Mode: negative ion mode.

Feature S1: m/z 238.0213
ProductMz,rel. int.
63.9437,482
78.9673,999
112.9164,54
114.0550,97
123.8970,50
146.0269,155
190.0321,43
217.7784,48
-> C7H12NO4S2-; most likely C7H13NO4S2 as [M-H]-. No structure assigned. Likely class: Carboxylic acids and derivatives. Estimated probability 0.98. Eluted at 61 s. CE 57.
Peaks: 78.9673 = CH3S2-; 114.0550 = C5H8NO2-; 146.0269 = C5H8NO2S-
Ranked candidates for C7H13NO4S2 [M-H]-: CSSCC(NC(=O)C(C)O)C(=O)O (in silico) (8%); CSSCC(NC(C)C(=O)O)C(=O)O (in silico) (7%); something else (85%)

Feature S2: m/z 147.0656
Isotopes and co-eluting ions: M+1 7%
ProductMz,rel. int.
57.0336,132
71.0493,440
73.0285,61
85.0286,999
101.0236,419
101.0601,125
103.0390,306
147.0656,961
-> The ion is C6H11O4-. Estimated probability 1.00. Eluted at 61 s. CE 57.
Peaks: 57.0336 = C3H5O-; 71.0493 = C4H7O-; 73.0285 = C3H5O2-; 85.0286 = C4H5O2-; 101.0236 = C4H5O3-; 101.0601 = C5H9O2-; 103.0390 = C4H7O3-; 147.0656 = C6H11O4- (precursor)

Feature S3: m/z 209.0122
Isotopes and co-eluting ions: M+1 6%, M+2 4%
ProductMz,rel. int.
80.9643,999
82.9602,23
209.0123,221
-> C6H9O6S-; most likely C6H10O6S as [M-H]-. No structure assigned. Estimated probability 1.00. Eluted at 61 s. CE 57.
Peaks: 80.9643 = HO3S-; 209.0123 = C6H9O6S- (precursor)

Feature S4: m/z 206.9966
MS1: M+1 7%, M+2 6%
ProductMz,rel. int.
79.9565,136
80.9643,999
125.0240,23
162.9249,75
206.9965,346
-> C6H7O6S-; most likely C6H8O6S as [M-H]-. No structure assigned. Estimated probability 0.99. Eluted at 61 s. CE 57.
Peaks: 80.9643 = HO3S-; 206.9965 = C6H7O6S- (precursor)
Ranked candidates for C6H8O6S [M-H]-: 2-(2,5-dioxooxolan-3-yl)ethanesulfonic acid, O=C1CC(CCS(=O)(=O)O)C(=O)O1 (10%); hydroxy-[5-(hydroxymethyl)furan-2-yl]methanesulfonic acid, O=S(=O)(O)C(O)c1ccc(CO)o1 (6%); something else (84%)

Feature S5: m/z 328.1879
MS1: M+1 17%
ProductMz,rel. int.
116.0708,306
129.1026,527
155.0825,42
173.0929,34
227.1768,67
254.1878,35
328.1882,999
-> The ion is C15H26N3O5-. Estimated probability 0.94. Eluted at 61 s. CE 57.
Peaks: 116.0708 = C5H10NO2-; 129.1026 = C6H13N2O-; 155.0825 = C7H11N2O2-; 173.0929 = C7H13N2O3-; 227.1768 = C12H23N2O2-; 328.1882 = C15H26N3O5- (precursor)

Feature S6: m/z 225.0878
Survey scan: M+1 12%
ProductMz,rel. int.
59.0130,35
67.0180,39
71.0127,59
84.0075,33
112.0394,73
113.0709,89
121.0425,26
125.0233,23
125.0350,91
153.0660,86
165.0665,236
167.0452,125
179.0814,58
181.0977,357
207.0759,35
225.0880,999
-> The ion is C10H13N2O4-. Likely class: Carboxylic acids and derivatives. Estimated probability 1.00. Eluted at 62 s. CE 57.
Peaks: 59.0130 = C2H3O2-; 67.0180 = C4H3O-; 71.0127 = C3H3O2-; 84.0075 = C3H2NO2-; 112.0394 = C5H6NO2-; 113.0709 = C5H9N2O-; 125.0233 = C6H5O3-; 125.0350 = C5H5N2O2-; 153.0660 = C7H9N2O2-; 165.0665 = C8H9N2O2-; 167.0452 = C7H7N2O3-; 179.0814 = C9H11N2O2-; 181.0977 = C9H13N2O2-; 207.0759 = C10H11N2O3-; 225.0880 = C10H13N2O4- (precursor)

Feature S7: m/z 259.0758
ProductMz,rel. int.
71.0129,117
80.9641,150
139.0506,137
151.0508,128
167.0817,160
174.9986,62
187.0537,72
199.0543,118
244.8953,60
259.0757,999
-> The ion is C10H15N2O4S-. Likely class: Carboximidic acids and derivatives. Estimated probability 0.98. Eluted at 63 s. CE 57.
Peaks: 71.0129 = C3H3O2-; 80.9641 = HO3S-; 139.0506 = C6H7N2O2-; 151.0508 = C7H7N2O2-; 167.0817 = C8H11N2O2-; 187.0537 = C7H11N2O2S-; 199.0543 = C8H11N2O2S-; 259.0757 = C10H15N2O4S- (precursor)

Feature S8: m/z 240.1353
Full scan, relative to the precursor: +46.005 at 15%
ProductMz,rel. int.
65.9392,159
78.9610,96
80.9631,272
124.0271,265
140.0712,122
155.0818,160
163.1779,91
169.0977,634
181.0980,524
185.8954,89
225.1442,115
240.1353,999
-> C11H18N3O3-; most likely C11H19N3O3 as [M-H]-. No structure assigned. Likely class: Carboxylic acids and derivatives. Estimated probability 0.95. Eluted at 63 s. CE 57.
Peaks: 140.0712 = C7H10NO2-; 155.0818 = C7H11N2O2-; 169.0977 = C8H13N2O2-; 181.0980 = C9H13N2O2-; 240.1353 = C11H18N3O3- (precursor)
Ranked candidates for C11H19N3O3 [M-H]-: CC(C)CC1NC(=O)C(CCC(N)=O)NC1=O (52%); 3-(5-butan-2-yl-3,6-dioxopiperazin-2-yl)propanamide, CCC(C)C1NC(=O)C(CCC(N)=O)NC1=O (in silico) (3%); something else (45%)

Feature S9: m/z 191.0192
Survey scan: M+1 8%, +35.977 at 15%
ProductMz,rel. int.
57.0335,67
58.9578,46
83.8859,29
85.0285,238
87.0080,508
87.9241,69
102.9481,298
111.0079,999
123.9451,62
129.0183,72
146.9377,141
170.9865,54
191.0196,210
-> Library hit: Citric acid; C6H8O7; [M-H]-; O=C(O)CC(O)(CC(=O)O)C(=O)O. No standard was run, so an isomer is possible. (Carboxylic acids and derivatives). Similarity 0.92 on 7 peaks. Eluted at 63 s. CE 57.
Peaks: 57.0335 = C3H5O-; 85.0285 = C4H5O2-; 87.0080 = C3H3O3-; 111.0079 = C5H3O3-; 129.0183 = C5H5O4-; 191.0196 = C6H7O7- (precursor)

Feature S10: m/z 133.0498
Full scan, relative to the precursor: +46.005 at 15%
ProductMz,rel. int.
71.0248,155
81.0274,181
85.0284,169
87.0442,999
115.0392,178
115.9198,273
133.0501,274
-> The ion is C5H9O4-. Estimated probability 0.92. Eluted at 63 s. CE 57.
Peaks: 85.0284 = C4H5O2-; 87.0442 = C4H7O2-; 115.0392 = C5H7O3-; 133.0501 = C5H9O4- (precursor)

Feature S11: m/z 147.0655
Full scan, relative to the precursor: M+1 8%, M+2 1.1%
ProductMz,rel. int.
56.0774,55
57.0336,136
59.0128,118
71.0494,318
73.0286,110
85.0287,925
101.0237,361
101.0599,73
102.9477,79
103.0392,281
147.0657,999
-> The ion is C6H11O4-. Estimated probability 1.00. Eluted at 65 s. CE 57.
Peaks: 57.0336 = C3H5O-; 59.0128 = C2H3O2-; 71.0494 = C4H7O-; 73.0286 = C3H5O2-; 85.0287 = C4H5O2-; 101.0237 = C4H5O3-; 101.0599 = C5H9O2-; 103.0392 = C4H7O3-; 147.0657 = C6H11O4- (precursor)

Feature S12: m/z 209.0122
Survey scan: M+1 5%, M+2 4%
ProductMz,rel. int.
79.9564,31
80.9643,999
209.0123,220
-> C6H9O6S-; most likely C6H10O6S as [M-H]-. No structure assigned. Estimated probability 0.99. Eluted at 65 s. CE 57.
Peaks: 80.9643 = HO3S-; 209.0123 = C6H9O6S- (precursor)

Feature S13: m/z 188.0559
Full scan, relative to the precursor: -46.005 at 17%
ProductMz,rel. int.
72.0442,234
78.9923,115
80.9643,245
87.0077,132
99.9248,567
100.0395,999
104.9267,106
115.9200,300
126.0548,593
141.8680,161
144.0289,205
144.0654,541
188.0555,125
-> The ion is C7H10NO5-. Estimated probability 1.00. Eluted at 67 s. CE 57.
Peaks: 72.0442 = C3H6NO-; 87.0077 = C3H3O3-; 100.0395 = C4H6NO2-; 126.0548 = C6H8NO2-; 144.0289 = C5H6NO4-; 144.0654 = C6H10NO3-; 188.0555 = C7H10NO5- (precursor)

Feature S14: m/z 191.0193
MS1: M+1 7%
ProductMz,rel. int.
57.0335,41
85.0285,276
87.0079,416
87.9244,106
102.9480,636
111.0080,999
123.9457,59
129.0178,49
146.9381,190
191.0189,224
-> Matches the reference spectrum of Citric acid. Formula C6H8O7, ion [M-H]-, structure O=C(O)CC(O)(CC(=O)O)C(=O)O. Regioisomers cannot be ruled out by MS2. Belongs to Carboxylic acids and derivatives. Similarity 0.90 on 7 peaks. Eluted at 68 s. CE 57.
Peaks: 57.0335 = C3H5O-; 85.0285 = C4H5O2-; 87.0079 = C3H3O3-; 111.0080 = C5H3O3-; 129.0178 = C5H5O4-; 191.0189 = C6H7O7- (precursor)

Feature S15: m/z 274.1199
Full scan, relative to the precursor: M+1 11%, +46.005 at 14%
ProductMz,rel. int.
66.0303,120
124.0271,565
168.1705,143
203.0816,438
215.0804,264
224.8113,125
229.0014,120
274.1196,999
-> C14H16N3O3-; most likely C14H17N3O3 as [M-H]-. No structure assigned. Likely class: Carboxylic acids and derivatives. Estimated probability 0.95. Eluted at 69 s. CE 57.
Peaks: 203.0816 = C11H11N2O2-; 215.0804 = C12H11N2O2-; 274.1196 = C14H16N3O3- (precursor)
Ranked candidates for C14H17N3O3 [M-H]-: Cyclo(S-Phe-S-Gln), NC(=O)CCC1NC(=O)C(Cc2ccccc2)NC1=O (18%); something else (82%)

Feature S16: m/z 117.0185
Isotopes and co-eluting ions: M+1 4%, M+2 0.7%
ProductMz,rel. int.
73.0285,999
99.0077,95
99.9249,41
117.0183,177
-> C4H5O4-; most likely C4H6O4 as [M-H]-. No structure assigned. Estimated probability 0.99. Eluted at 69 s. CE 57.
Peaks: 73.0285 = C3H5O2-; 99.0077 = C4H3O3-; 117.0183 = C4H5O4- (precursor)
Ranked candidates for C4H6O4 [M-H]-: Succinic acid, O=C(O)CCC(=O)O (36%); something else (64%)

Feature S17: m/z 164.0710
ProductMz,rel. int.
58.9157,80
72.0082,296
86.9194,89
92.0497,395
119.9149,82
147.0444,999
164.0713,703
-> The ion is C9H10NO2-. Likely class: Carboxylic acids and derivatives. Estimated probability 0.99. Eluted at 69 s. CE 57.
Peaks: 72.0082 = C2H2NO2-; 92.0497 = C6H6N-; 147.0444 = C9H7O2-; 164.0713 = C9H10NO2- (precursor)

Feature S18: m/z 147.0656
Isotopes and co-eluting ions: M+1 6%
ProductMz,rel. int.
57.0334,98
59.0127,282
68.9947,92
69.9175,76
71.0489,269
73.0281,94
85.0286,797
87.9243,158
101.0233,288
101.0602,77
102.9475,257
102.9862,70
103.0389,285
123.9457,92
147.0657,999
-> Ion formula probably C6H11O4-. Estimated probability 0.88. Eluted at 70 s. CE 57.
Peaks: 57.0334 = C3H5O-; 59.0127 = C2H3O2-; 71.0489 = C4H7O-; 73.0281 = C3H5O2-; 85.0286 = C4H5O2-; 101.0233 = C4H5O3-; 101.0602 = C5H9O2-; 103.0389 = C4H7O3-; 147.0657 = C6H11O4- (precursor)

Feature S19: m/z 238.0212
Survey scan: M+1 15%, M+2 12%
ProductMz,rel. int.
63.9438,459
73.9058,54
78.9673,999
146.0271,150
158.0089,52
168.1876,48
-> C7H12NO4S2-; most likely C7H13NO4S2 as [M-H]-. No structure assigned. Likely class: Carboxylic acids and derivatives. Estimated probability 0.98. Eluted at 70 s. CE 57.
Peaks: 78.9673 = CH3S2-; 146.0271 = C5H8NO2S-; 158.0089 = C6H8NS2-
Ranked candidates for C7H13NO4S2 [M-H]-: CSSCC(NC(=O)C(C)O)C(=O)O (in silico) (8%); CSSCC(NC(C)C(=O)O)C(=O)O (in silico) (7%); something else (85%)

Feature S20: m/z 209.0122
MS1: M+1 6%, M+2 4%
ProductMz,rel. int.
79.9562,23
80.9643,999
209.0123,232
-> C6H9O6S-; most likely C6H10O6S as [M-H]-. No structure assigned. Estimated probability 1.00. Eluted at 70 s. CE 57.
Peaks: 80.9643 = HO3S-; 209.0123 = C6H9O6S- (precursor)

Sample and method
Mass spectrometer: Thermo Q Exactive HF hybrid Orbitrap
Study design: Brain Heart Infusion bacterial growth medium was spiked with individual drugs to test whether drugs remain intact. These medium-only samples were compared with drug-treated stool-derived communities from another study. Each drug was run in positive and negative HILIC mode.
Treatment: DextrorphanDtartrate
Dose: 20 µM
Material: bacterial growth medium
Run type: medium control
Medium: Brain Heart Infusion
Study: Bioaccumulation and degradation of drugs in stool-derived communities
